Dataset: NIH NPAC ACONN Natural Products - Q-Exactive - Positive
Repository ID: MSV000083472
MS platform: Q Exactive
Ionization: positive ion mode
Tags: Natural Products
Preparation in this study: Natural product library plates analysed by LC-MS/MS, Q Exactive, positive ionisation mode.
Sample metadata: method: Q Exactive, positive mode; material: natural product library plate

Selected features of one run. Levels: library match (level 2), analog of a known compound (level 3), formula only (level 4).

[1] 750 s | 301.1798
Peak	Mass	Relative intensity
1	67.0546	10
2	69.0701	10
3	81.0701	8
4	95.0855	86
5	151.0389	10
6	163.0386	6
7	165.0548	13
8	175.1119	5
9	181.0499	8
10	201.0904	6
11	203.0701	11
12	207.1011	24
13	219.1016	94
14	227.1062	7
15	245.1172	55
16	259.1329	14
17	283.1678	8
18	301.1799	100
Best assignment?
Ion formula C19H25O3+; adduct and structure open.
Peaks:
- 301.1799 C19H25O3+ precursor
- 259.1329 C16H19O3+ loss of C3H6
- 245.1172 C15H17O3+ loss of C4H8
- 227.1062 C15H15O2+ loss of C4H10O
- 219.1016 C13H15O3+ loss of C6H10
- 207.1011 C12H15O3+ loss of C7H10
- 203.0701 C12H11O3+ loss of C7H14
- 201.0904 C13H13O2+ loss of C6H12O
- 175.1119 C12H15O+ loss of C7H10O2
- 165.0548 C9H9O3+ loss of C10H16
- 163.0386 C9H7O3+ loss of C10H18
- 151.0389 C8H7O3+ loss of C11H18
- 95.0855 C7H11+
- 81.0701 C6H9+
- 69.0701 C5H9+
- 67.0546 C5H7+

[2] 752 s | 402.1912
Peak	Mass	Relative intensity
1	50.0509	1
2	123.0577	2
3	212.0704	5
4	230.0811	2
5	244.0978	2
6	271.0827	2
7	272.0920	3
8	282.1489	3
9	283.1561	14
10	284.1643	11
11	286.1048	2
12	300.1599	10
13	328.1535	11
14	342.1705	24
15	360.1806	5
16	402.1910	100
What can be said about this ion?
Tentative composition C22H28NO6+.
Peaks:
- 402.1910 C22H28NO6+ precursor
- 360.1806 C20H26NO5+ loss of C2H2O
- 342.1705 C20H24NO4+ loss of C2H4O2
- 328.1535 C19H22NO4+ loss of C3H6O2
- 300.1599 C18H22NO3+ loss of C4H6O3
- 284.1643 C18H22NO2+ loss of C4H6O4
- 283.1561 C18H21NO2+•
- 282.1489 C18H20NO2+ loss of C4H8O4
- 272.0920 C15H14NO4+ loss of C7H14O2
- 244.0978 C14H14NO3+ loss of C8H14O3
- 230.0811 C13H12NO3+ loss of C9H16O3
- 212.0704 C13H10NO2+ loss of C9H18O4

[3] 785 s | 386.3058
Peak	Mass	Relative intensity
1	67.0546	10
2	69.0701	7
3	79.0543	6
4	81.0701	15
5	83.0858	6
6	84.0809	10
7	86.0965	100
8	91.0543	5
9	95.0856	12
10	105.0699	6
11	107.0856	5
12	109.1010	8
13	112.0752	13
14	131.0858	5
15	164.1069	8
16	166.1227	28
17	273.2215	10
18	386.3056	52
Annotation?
Ion formula C25H40NO2+; adduct and structure open.
Peaks:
- 386.3056 C25H40NO2+ precursor
- 273.2215 C19H29O+ loss of C6H11NO
- 166.1227 C10H16NO+
- 164.1069 C10H14NO+
- 131.0858 C10H11+
- 112.0752 C6H10NO+
- 109.1010 C8H13+
- 107.0856 C8H11+
- 105.0699 C8H9+
- 95.0856 C7H11+
- 91.0543 C7H7+
- 86.0965 C5H12N+
- 84.0809 C5H10N+
- 83.0858 C6H11+
- 81.0701 C6H9+
- 79.0543 C6H7+
- 69.0701 C5H9+
- 67.0546 C5H7+

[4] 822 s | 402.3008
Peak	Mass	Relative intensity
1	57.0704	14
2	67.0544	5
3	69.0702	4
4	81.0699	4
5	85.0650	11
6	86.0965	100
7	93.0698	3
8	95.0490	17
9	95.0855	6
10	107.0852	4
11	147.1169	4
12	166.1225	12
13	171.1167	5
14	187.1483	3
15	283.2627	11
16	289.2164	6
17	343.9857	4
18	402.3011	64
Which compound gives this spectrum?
Tentative composition C25H40NO3+.
Peaks:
- 402.3011 C25H40NO3+ precursor
- 289.2164 C19H29O2+ loss of C6H11NO
- 283.2627 C18H35O2+ loss of C7H5NO
- 171.1167 C13H15+
- 166.1225 C10H16NO+
- 147.1169 C11H15+
- 95.0855 C7H11+
- 95.0490 C6H7O+
- 86.0965 C5H12N+
- 85.0650 C5H9O+
- 67.0544 C5H7+
- 57.0704 C4H9+

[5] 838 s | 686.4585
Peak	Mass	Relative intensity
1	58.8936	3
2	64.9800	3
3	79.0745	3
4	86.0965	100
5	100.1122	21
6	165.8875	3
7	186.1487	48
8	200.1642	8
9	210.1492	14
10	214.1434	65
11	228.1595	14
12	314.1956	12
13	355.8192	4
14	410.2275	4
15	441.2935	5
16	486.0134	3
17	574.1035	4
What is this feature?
Ion C35H64N3O10+, likely [M+H]+ of C35H63N3O10; structure open. Class: Peptidomimetics.
Peaks:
- 314.1956 C16H28NO5+
- 228.1595 C12H22NO3+
- 214.1434 C11H20NO3+
- 210.1492 C12H20NO2+
- 200.1642 C11H22NO2+
- 186.1487 C10H20NO2+
- 100.1122 C6H14N+
- 86.0965 C5H12N+

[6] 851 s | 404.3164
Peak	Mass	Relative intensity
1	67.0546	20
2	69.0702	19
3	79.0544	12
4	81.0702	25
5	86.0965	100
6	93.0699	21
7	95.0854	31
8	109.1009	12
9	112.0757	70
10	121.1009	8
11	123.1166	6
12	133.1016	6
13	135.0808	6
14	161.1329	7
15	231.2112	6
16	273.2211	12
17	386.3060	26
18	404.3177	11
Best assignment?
Ion formula C25H42NO3+; adduct and structure open.
Peaks:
- 404.3177 C25H42NO3+ precursor
- 386.3060 C25H40NO2+ loss of H2O
- 273.2211 C19H29O+ loss of C6H13NO2
- 231.2112 C17H27+ loss of C8H15NO3
- 161.1329 C12H17+
- 135.0808 C9H11O+
- 133.1016 C10H13+
- 123.1166 C9H15+
- 121.1009 C9H13+
- 112.0757 C6H10NO+
- 109.1009 C8H13+
- 95.0854 C7H11+
- 93.0699 C7H9+
- 86.0965 C5H12N+
- 81.0702 C6H9+
- 79.0544 C6H7+
- 69.0702 C5H9+
- 67.0546 C5H7+

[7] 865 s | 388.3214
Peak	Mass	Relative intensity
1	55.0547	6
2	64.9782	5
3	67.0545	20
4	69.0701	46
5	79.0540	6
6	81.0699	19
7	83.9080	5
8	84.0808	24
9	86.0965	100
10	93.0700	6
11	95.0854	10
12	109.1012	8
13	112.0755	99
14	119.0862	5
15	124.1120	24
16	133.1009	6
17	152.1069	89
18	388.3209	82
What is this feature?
Ion formula C25H42NO2+; adduct and structure open.
Peaks:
- 388.3209 C25H42NO2+ precursor
- 152.1069 C9H14NO+
- 133.1009 C10H13+
- 124.1120 C8H14N+
- 119.0862 C9H11+
- 112.0755 C6H10NO+
- 109.1012 C8H13+
- 95.0854 C7H11+
- 93.0700 C7H9+
- 86.0965 C5H12N+
- 84.0808 C5H10N+
- 81.0699 C6H9+
- 79.0540 C6H7+
- 69.0701 C5H9+
- 67.0545 C5H7+
- 55.0547 C4H7+

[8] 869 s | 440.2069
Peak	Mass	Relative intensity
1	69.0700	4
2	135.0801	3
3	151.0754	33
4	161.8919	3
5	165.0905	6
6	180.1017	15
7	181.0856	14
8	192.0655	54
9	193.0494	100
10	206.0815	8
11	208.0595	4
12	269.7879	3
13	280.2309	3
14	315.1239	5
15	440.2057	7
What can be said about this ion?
Tentative composition C25H30NO6+.
Peaks:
- 440.2057 C25H30NO6+ precursor
- 206.0815 C11H12NO3+
- 193.0494 C10H9O4+
- 192.0655 C10H10NO3+
- 181.0856 C10H13O3+
- 180.1017 C10H14NO2+
- 165.0905 C10H13O2+
- 151.0754 C9H11O2+

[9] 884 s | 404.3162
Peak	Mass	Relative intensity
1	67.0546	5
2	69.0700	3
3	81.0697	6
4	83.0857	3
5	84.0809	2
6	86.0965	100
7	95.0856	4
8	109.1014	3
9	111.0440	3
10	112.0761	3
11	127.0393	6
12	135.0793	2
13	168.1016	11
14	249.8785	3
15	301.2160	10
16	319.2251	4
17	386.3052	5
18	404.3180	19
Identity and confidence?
Ion formula C25H42NO3+; adduct and structure open.
Peaks:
- 404.3180 C25H42NO3+ precursor
- 386.3052 C25H40NO2+ loss of H2O
- 301.2160 C20H29O2+ loss of C5H13NO
- 168.1016 C9H14NO2+
- 127.0393 C6H7O3+
- 86.0965 C5H12N+
- 81.0697 C6H9+
- 67.0546 C5H7+

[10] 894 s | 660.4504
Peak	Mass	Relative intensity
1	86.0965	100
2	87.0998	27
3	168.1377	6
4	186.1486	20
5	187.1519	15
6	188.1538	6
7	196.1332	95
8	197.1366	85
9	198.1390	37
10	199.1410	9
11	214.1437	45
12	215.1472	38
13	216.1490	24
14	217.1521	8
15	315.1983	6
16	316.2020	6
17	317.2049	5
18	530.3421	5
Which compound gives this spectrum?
Unassigned.

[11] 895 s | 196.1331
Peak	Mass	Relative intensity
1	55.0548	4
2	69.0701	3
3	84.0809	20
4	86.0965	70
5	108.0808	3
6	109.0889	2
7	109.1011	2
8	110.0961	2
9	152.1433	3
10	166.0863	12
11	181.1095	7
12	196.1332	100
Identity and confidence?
Ion formula C11H18NO2+; adduct and structure open. Co-elutes with 10, which gives this ion as a fragment: possibly formed in the source.
Peaks:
- 196.1332 C11H18NO2+ precursor
- 166.0863 C9H12NO2+ loss of C2H6
- 108.0808 C7H10N+ loss of C4H8O2
- 86.0965 C5H12N+ loss of C6H6O2
- 84.0809 C5H10N+ loss of C6H8O2
- 55.0548 C4H7+ loss of C7H11NO2

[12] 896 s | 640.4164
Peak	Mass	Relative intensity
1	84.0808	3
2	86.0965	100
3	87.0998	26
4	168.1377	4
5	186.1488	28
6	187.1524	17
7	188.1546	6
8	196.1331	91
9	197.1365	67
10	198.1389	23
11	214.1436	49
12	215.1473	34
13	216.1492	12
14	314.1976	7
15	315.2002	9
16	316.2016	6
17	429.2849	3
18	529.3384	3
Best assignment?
Enniatin B, C33H57N3O9, [M+H]+, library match (level 2). SMILES CC(C)C1OC(=O)C(C(C)C)N(C)C(=O)C(C(C)C)OC(=O)C(C(C)C)N(C)C(=O)C(C(C)C)OC(=O)C(C(C)C)N(C)C1=O. Belongs to Organic acids and derivatives > Peptidomimetics.
Peaks:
- 529.3384 C28H49O9+ loss of C5H9N3
- 429.2849 C23H41O7+
- 316.2016 C18H26N3O2+
- 214.1436 C11H20NO3+
- 196.1331 C11H18NO2+
- 186.1488 C10H20NO2+
- 168.1377 C10H18NO+
- 86.0965 C5H12N+
- 84.0808 C5H10N+

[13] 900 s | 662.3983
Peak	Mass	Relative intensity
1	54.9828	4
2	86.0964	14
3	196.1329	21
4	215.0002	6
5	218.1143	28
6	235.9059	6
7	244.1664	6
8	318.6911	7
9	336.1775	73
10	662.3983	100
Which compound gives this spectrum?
Enniatin B, C33H57N3O9, [M+Na]+, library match (level 2). SMILES CC(C)C1OC(=O)C(C(C)C)N(C)C(=O)C(C(C)C)OC(=O)C(C(C)C)N(C)C(=O)C(C(C)C)OC(=O)C(C(C)C)N(C)C1=O. Belongs to Organic acids and derivatives > Peptidomimetics.
Peaks:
- 662.3983 C33H57N3NaO9+ precursor
- 196.1329 C11H18NO2+
- 86.0964 C5H12N+

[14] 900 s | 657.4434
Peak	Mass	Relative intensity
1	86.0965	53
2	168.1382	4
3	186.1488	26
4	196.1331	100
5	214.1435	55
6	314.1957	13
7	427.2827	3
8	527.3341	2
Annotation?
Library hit: Enniatin B; C33H57N3O9; [M+NH4]+; CC(C)C1OC(=O)C(C(C)C)N(C)C(=O)C(C(C)C)OC(=O)C(C(C)C)N(C)C(=O)C(C(C)C)OC(=O)C(C(C)C)N(C)C1=O. Stereochemistry is not determined. Belongs to Organic acids and derivatives / Peptidomimetics.
Peaks:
- 527.3341 C27H47N2O8+ loss of C6H14N2O
- 314.1957 C16H28NO5+
- 214.1435 C11H20NO3+
- 196.1331 C11H18NO2+
- 186.1488 C10H20NO2+
- 168.1382 C10H18NO+
- 86.0965 C5H12N+

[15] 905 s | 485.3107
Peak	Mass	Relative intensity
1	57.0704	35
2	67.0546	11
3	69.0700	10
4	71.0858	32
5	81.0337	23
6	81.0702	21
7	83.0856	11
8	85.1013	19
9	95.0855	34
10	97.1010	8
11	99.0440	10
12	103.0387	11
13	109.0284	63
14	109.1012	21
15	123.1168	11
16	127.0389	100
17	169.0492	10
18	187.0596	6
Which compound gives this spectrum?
Ion formula C26H45O8+; adduct and structure open.
Peaks:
- 187.0596 C8H11O5+
- 169.0492 C8H9O4+
- 127.0389 C6H7O3+
- 123.1168 C9H15+
- 109.1012 C8H13+
- 109.0284 C6H5O2+
- 103.0387 C4H7O3+
- 99.0440 C5H7O2+
- 97.1010 C7H13+
- 95.0855 C7H11+
- 85.1013 C6H13+
- 83.0856 C6H11+
- 81.0702 C6H9+
- 81.0337 C5H5O+
- 71.0858 C5H11+
- 69.0700 C5H9+
- 67.0546 C5H7+
- 57.0704 C4H9+

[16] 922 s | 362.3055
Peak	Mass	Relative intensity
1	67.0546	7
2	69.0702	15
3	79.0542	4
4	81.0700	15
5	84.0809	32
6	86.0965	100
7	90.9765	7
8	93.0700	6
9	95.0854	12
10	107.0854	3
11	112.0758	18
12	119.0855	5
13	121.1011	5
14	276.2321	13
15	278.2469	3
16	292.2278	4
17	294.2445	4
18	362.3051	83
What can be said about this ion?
Ion formula C23H40NO2+; adduct and structure open.
Peaks:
- 362.3051 C23H40NO2+ precursor
- 276.2321 C18H30NO+ loss of C5H10O
- 121.1011 C9H13+
- 119.0855 C9H11+
- 112.0758 C6H10NO+
- 95.0854 C7H11+
- 93.0700 C7H9+
- 86.0965 C5H12N+
- 84.0809 C5H10N+
- 81.0700 C6H9+
- 79.0542 C6H7+
- 69.0702 C5H9+
- 67.0546 C5H7+

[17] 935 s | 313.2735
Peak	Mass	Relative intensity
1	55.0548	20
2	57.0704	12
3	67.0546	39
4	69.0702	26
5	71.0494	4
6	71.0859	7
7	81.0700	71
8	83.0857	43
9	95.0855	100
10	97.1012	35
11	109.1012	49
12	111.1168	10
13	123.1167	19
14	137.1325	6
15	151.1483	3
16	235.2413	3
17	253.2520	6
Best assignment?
Ion C19H37O3+, likely [M+H]+ of C19H36O3; structure open. Class: Fatty Acyls.
Peaks:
- 253.2520 C17H33O+ loss of C2H4O2
- 137.1325 C10H17+ loss of C9H20O3
- 123.1167 C9H15+ loss of C10H22O3
- 111.1168 C8H15+
- 109.1012 C8H13+
- 97.1012 C7H13+
- 95.0855 C7H11+
- 83.0857 C6H11+
- 81.0700 C6H9+
- 71.0859 C5H11+
- 69.0702 C5H9+
- 67.0546 C5H7+
- 57.0704 C4H9+
- 55.0548 C4H7+

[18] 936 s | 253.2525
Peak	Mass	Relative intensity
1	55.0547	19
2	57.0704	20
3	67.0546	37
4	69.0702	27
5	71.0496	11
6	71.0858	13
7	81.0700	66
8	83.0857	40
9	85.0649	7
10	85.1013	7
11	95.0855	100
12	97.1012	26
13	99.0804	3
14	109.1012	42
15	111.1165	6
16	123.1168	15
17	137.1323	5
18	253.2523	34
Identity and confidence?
Ion formula C17H33O+; adduct and structure open.
Peaks:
- 253.2523 C17H33O+ precursor
- 137.1323 C10H17+ loss of C7H16O
- 123.1168 C9H15+ loss of C8H18O
- 111.1165 C8H15+ loss of C9H18O
- 109.1012 C8H13+ loss of C9H20O
- 97.1012 C7H13+ loss of C10H20O
- 95.0855 C7H11+ loss of C10H22O
- 85.1013 C6H13+ loss of C11H20O
- 85.0649 C5H9O+ loss of C12H24
- 83.0857 C6H11+ loss of C11H22O
- 81.0700 C6H9+ loss of C11H24O
- 71.0858 C5H11+ loss of C12H22O
- 71.0496 C4H7O+ loss of C13H26
- 69.0702 C5H9+ loss of C12H24O
- 67.0546 C5H7+ loss of C12H26O
- 57.0704 C4H9+ loss of C13H24O
- 55.0547 C4H7+ loss of C13H26O

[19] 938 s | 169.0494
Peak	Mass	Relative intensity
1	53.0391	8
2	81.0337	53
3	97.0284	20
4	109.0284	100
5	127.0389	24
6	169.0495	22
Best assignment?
Ion formula C8H9O4+; adduct and structure open.
Peaks:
- 169.0495 C8H9O4+ precursor
- 127.0389 C6H7O3+ loss of C2H2O
- 109.0284 C6H5O2+ loss of C2H4O2
- 97.0284 C5H5O2+ loss of C3H4O2
- 81.0337 C5H5O+ loss of C3H4O3
- 53.0391 C4H5+ loss of C4H4O4

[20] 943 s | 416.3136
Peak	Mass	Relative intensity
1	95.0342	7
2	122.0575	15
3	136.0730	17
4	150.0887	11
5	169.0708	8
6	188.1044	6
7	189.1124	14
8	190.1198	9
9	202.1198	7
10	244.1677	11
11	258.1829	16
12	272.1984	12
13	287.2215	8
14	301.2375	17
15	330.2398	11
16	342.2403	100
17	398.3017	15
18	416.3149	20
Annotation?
Ion formula C24H43NNaO3+; adduct and structure open. This ion alone may not settle the call.
Peaks:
- 416.3149 C24H43NNaO3+ precursor
- 398.3017 C24H41NNaO2+ loss of H2O
- 342.2403 C20H33NNaO2+ loss of C4H10O
- 330.2398 C19H33NNaO2+ loss of C5H10O
- 272.1984 C16H27NNaO+ loss of C8H16O2
- 258.1829 C15H25NNaO+ loss of C9H18O2
- 244.1677 C14H23NNaO+ loss of C10H20O2
- 202.1198 C11H17NNaO+
- 190.1198 C10H17NNaO+
- 188.1044 C10H15NNaO+
- 150.0887 C7H13NNaO+
- 136.0730 C6H11NNaO+
- 122.0575 C5H9NNaO+

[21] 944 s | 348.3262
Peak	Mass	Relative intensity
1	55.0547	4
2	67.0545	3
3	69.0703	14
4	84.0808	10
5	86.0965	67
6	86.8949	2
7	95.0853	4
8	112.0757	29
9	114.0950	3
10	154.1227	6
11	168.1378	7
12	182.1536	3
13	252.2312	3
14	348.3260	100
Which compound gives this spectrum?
Ion formula C23H42NO+; adduct and structure open. Class: Piperidines.
Peaks:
- 348.3260 C23H42NO+ precursor
- 182.1536 C11H20NO+ loss of C12H22
- 168.1378 C10H18NO+ loss of C13H24
- 154.1227 C9H16NO+ loss of C14H26
- 112.0757 C6H10NO+
- 95.0853 C7H11+
- 86.0965 C5H12N+
- 84.0808 C5H10N+
- 69.0703 C5H9+
- 67.0545 C5H7+
- 55.0547 C4H7+

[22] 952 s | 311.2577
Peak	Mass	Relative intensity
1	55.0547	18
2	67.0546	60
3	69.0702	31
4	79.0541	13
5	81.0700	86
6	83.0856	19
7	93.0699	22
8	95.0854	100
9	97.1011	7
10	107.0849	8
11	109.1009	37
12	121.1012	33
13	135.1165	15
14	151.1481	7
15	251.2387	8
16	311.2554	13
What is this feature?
Ion formula C19H35O3+; adduct and structure open. Class: Fatty Acyls.
Peaks:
- 311.2554 C19H35O3+ precursor
- 151.1481 C11H19+ loss of C8H16O3
- 135.1165 C10H15+ loss of C9H20O3
- 121.1012 C9H13+ loss of C10H22O3
- 109.1009 C8H13+
- 107.0849 C8H11+
- 97.1011 C7H13+
- 95.0854 C7H11+
- 93.0699 C7H9+
- 83.0856 C6H11+
- 81.0700 C6H9+
- 79.0541 C6H7+
- 69.0702 C5H9+
- 67.0546 C5H7+
- 55.0547 C4H7+

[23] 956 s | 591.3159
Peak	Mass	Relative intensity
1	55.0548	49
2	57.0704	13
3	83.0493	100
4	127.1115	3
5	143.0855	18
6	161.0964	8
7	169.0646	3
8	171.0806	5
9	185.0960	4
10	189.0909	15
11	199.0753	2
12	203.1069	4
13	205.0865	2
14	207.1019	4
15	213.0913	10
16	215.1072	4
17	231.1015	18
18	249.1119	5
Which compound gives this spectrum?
Ion formula C32H47O10+; adduct and structure open.
Peaks:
- 249.1119 C14H17O4+
- 231.1015 C14H15O3+
- 215.1072 C14H15O2+
- 213.0913 C14H13O2+
- 203.1069 C13H15O2+
- 189.0909 C12H13O2+
- 185.0960 C13H13O+
- 171.0806 C12H11O+
- 161.0964 C11H13O+
- 143.0855 C11H11+
- 83.0493 C5H7O+
- 57.0704 C4H9+
- 55.0548 C4H7+

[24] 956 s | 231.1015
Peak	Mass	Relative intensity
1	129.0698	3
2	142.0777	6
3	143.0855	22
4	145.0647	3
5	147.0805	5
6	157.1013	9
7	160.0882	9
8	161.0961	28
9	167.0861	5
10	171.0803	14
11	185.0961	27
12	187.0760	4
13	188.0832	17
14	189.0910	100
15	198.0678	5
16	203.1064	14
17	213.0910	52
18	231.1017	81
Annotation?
Ion formula C14H15O3+; adduct and structure open. Possibly an in-source product of 23.
Peaks:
- 231.1017 C14H15O3+ precursor
- 213.0910 C14H13O2+ loss of H2O
- 203.1064 C13H15O2+ loss of CO
- 189.0910 C12H13O2+ loss of C2H2O
- 188.0832 C12H12O2+•
- 187.0760 C12H11O2+ loss of C2H4O
- 185.0961 C13H13O+ loss of CH2O2
- 171.0803 C12H11O+ loss of C2H4O2
- 167.0861 C13H11+ loss of CH2O2 + H2O
- 161.0961 C11H13O+ loss of C3H2O2
- 157.1013 C12H13+ loss of C2H2O3
- 147.0805 C10H11O+ loss of C4H4O2
- 143.0855 C11H11+ loss of C3H4O3

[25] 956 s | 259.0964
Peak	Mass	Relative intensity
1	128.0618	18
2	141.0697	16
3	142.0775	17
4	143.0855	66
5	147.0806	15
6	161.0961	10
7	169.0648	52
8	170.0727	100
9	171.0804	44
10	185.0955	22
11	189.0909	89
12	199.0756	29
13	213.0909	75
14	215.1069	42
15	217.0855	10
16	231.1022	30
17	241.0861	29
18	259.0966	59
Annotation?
Ion formula C15H15O4+; adduct and structure open.
Peaks:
- 259.0966 C15H15O4+ precursor
- 241.0861 C15H13O3+ loss of H2O
- 231.1022 C14H15O3+ loss of CO
- 217.0855 C13H13O3+ loss of C2H2O
- 215.1069 C14H15O2+ loss of CO2
- 213.0909 C14H13O2+ loss of CH2O2
- 199.0756 C13H11O2+ loss of C2H4O2
- 189.0909 C12H13O2+ loss of C3H2O2
- 185.0955 C13H13O+ loss of C2H2O3
- 171.0804 C12H11O+ loss of C3H4O3
- 170.0727 C12H10O+•
- 169.0648 C12H9O+ loss of C3H6O3
- 161.0961 C11H13O+ loss of C4H2O3
- 147.0806 C10H11O+ loss of C5H4O3
- 143.0855 C11H11+ loss of C4H4O4
- 142.0775 C11H10+•
- 141.0697 C11H9+ loss of C4H6O4
- 128.0618 C10H8+•

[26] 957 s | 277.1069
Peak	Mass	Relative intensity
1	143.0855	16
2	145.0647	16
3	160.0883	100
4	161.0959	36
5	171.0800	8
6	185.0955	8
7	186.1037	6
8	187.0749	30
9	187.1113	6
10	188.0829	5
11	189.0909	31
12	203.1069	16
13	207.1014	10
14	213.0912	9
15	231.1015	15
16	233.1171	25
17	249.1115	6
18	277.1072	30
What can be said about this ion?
Ion formula C15H17O5+; adduct and structure open.
Peaks:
- 277.1072 C15H17O5+ precursor
- 249.1115 C14H17O4+ loss of CO
- 233.1171 C14H17O3+ loss of CO2
- 231.1015 C14H15O3+ loss of CH2O2
- 213.0912 C14H13O2+ loss of CH2O2 + H2O
- 207.1014 C12H15O3+ loss of C3H2O2
- 203.1069 C13H15O2+ loss of C2H2O3
- 189.0909 C12H13O2+ loss of C3H4O3
- 187.1113 C13H15O+ loss of C2H2O4
- 187.0749 C12H11O2+ loss of C3H6O3
- 185.0955 C13H13O+ loss of C2H4O4
- 171.0800 C12H11O+ loss of C3H6O4
- 161.0959 C11H13O+ loss of C4H4O4
- 160.0883 C11H12O+•
- 145.0647 C10H9O+ loss of C5H8O4
- 143.0855 C11H11+ loss of C4H6O5

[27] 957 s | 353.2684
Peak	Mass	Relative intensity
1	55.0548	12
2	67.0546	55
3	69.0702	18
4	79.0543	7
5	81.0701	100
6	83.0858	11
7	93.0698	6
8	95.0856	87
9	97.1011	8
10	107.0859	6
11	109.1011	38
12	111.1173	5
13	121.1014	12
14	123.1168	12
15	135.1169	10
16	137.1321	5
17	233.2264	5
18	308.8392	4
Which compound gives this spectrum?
Ion formula C21H37O4+; adduct and structure open.
Peaks:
- 233.2264 C17H29+ loss of C4H8O4
- 137.1321 C10H17+
- 135.1169 C10H15+
- 123.1168 C9H15+
- 121.1014 C9H13+
- 111.1173 C8H15+
- 109.1011 C8H13+
- 107.0859 C8H11+
- 97.1011 C7H13+
- 95.0856 C7H11+
- 93.0698 C7H9+
- 83.0858 C6H11+
- 81.0701 C6H9+
- 79.0543 C6H7+
- 69.0702 C5H9+
- 67.0546 C5H7+
- 55.0548 C4H7+

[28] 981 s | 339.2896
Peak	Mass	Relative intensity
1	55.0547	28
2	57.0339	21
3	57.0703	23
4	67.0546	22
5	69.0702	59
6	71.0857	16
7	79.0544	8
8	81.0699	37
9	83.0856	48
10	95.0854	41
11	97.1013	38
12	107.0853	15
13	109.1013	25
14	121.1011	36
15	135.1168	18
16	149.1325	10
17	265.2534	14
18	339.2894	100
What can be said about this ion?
Ion C21H39O3+, likely [M+H-H2O]+ of C21H40O4; structure open. Class: Glycerolipids.
Peaks:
- 339.2894 C21H39O3+ precursor
- 265.2534 C18H33O+ loss of C3H6O2
- 149.1325 C11H17+ loss of C10H22O3
- 135.1168 C10H15+
- 121.1011 C9H13+
- 109.1013 C8H13+
- 107.0853 C8H11+
- 97.1013 C7H13+
- 95.0854 C7H11+
- 83.0856 C6H11+
- 81.0699 C6H9+
- 79.0544 C6H7+
- 71.0857 C5H11+
- 69.0702 C5H9+
- 67.0546 C5H7+
- 57.0703 C4H9+
- 57.0339 C3H5O+
- 55.0547 C4H7+

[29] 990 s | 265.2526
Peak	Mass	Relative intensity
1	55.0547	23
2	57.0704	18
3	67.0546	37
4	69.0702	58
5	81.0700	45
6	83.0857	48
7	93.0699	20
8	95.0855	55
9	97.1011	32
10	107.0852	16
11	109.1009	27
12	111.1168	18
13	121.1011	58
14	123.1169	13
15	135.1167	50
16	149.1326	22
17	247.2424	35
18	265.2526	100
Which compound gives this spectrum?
Ion formula C18H33O+; adduct and structure open. Class: Fatty Acyls.
Peaks:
- 265.2526 C18H33O+ precursor
- 247.2424 C18H31+ loss of H2O
- 149.1326 C11H17+ loss of C7H16O
- 135.1167 C10H15+ loss of C8H18O
- 123.1169 C9H15+ loss of C9H18O
- 121.1011 C9H13+ loss of C9H20O
- 111.1168 C8H15+ loss of C10H18O
- 109.1009 C8H13+ loss of C10H20O
- 107.0852 C8H11+ loss of C10H22O
- 97.1011 C7H13+ loss of C11H20O
- 95.0855 C7H11+ loss of C11H22O
- 93.0699 C7H9+ loss of C11H24O
- 83.0857 C6H11+ loss of C12H22O
- 81.0700 C6H9+ loss of C12H24O
- 69.0702 C5H9+ loss of C13H24O
- 67.0546 C5H7+ loss of C13H26O
- 57.0704 C4H9+
- 55.0547 C4H7+
